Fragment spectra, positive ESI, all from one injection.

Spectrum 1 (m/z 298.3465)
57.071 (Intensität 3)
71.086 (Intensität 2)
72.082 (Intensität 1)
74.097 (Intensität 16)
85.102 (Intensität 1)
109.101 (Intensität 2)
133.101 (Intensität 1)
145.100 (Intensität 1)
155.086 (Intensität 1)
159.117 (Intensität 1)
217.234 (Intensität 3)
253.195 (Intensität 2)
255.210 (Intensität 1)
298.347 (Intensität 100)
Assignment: Composition C20H44N+; not identified further. Likely class: Organonitrogen compounds. Elutes at 10.4 min.
Peak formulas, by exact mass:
  298.347 precursor
  85.102 C6H13+
  74.097 C4H12N+
  72.082 C4H10N+
  71.086 C5H11+
  57.071 C4H9+

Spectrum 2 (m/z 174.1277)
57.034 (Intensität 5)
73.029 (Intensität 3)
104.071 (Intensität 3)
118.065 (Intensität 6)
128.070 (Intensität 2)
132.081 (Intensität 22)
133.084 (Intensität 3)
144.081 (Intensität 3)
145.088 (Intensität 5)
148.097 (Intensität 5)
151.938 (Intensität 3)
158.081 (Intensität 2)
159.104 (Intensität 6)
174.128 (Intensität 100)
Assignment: Ion C12H16N+, likely [M+H]+ of C12H15N; structure open. Elutes at 10.4 min.
Peak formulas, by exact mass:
  174.128 precursor
  159.104 C11H13N+•
  145.088 C10H11N+•
  144.081 C10H10N+ (C2H6 lost)
  132.081 C9H10N+ (C3H6 lost)
  118.065 C8H8N+ (C4H8 lost)
Ranked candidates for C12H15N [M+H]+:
  2,2,4-Trimethyl-1,2-dihydroquinoline, CC1=CC(C)(C)Nc2ccccc21 0.43
  2,3,3a,4,5,6-hexahydro-1H-benzo[de]quinoline, c1cc2c3c(c1)NCCC3CCC2 0.05
  not listed 0.52

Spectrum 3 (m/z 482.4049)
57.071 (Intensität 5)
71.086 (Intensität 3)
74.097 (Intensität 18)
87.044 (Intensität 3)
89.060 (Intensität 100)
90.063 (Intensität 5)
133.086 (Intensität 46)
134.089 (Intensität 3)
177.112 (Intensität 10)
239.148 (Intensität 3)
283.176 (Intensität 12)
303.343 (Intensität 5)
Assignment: Ion C25H56NO7+, likely [M+NH4]+ of C25H52O7; structure open. Likely class: Organooxygen compounds. Elutes at 10.4 min.
Peak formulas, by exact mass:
  283.176 C12H27O7+ (C13H29N lost)
  57.071 C4H9+
Ranked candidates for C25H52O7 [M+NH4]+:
  CCCCCCCCCCCCCOCCOCCOCCOCCOCCOCCO 0.21
  CCCCCCCCCCCC(C)OCCOCCOCCOCCOCCOCCO (in silico) 0.12
  CC(C)CCCCCCCCCCOCCOCCOCCOCCOCCOCCO 0.03
  not listed 0.64

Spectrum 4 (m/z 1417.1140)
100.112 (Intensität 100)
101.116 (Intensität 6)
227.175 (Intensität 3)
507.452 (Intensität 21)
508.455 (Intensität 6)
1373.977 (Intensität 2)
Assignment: Unassigned. Elutes at 10.4 min.

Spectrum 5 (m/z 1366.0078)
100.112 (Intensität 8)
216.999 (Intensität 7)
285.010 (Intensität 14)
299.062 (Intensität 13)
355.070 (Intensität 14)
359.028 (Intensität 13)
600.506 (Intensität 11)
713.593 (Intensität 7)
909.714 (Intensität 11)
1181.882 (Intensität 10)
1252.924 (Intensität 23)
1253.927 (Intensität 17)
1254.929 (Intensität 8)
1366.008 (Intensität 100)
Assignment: Not annotated. Elutes at 10.5 min.

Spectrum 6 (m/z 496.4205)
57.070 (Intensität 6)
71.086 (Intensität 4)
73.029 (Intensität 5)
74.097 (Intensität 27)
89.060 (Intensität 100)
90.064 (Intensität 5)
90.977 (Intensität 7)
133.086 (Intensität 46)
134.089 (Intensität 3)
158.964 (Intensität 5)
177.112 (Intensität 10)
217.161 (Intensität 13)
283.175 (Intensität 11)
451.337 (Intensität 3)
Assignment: Composition C26H58NO7+; not identified further. Elutes at 10.5 min.
Peak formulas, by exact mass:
  73.029 C3H5O2+
  71.086 C5H11+
  57.070 C4H9+

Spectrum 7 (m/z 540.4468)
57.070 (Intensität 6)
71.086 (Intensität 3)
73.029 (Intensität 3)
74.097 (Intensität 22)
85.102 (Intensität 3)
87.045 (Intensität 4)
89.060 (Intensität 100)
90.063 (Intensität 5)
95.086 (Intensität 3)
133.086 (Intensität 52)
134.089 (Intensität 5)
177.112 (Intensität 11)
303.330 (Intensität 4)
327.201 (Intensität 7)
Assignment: Composition C28H62NO8+; not identified further. Likely class: Organooxygen compounds. Elutes at 10.5 min.
Peak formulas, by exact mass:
  57.070 C4H9+

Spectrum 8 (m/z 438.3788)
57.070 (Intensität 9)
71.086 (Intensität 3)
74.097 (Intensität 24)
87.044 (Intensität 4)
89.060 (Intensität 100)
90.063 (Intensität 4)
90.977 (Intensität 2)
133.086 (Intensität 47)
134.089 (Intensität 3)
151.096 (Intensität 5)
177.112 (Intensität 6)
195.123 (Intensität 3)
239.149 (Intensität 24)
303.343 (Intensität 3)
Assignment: Composition C23H52NO6+; not identified further. Likely class: Organooxygen compounds. Elutes at 10.5 min.
Peak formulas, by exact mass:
  239.149 C10H23O6+ (C13H29N lost)
  151.096 C6H15O4+
  87.044 C4H7O2+
  57.070 C4H9+

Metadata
MS platform: Q Exactive HF
Run type: blank
Title: Tuebingen Forest Soil Meta-Metabolome
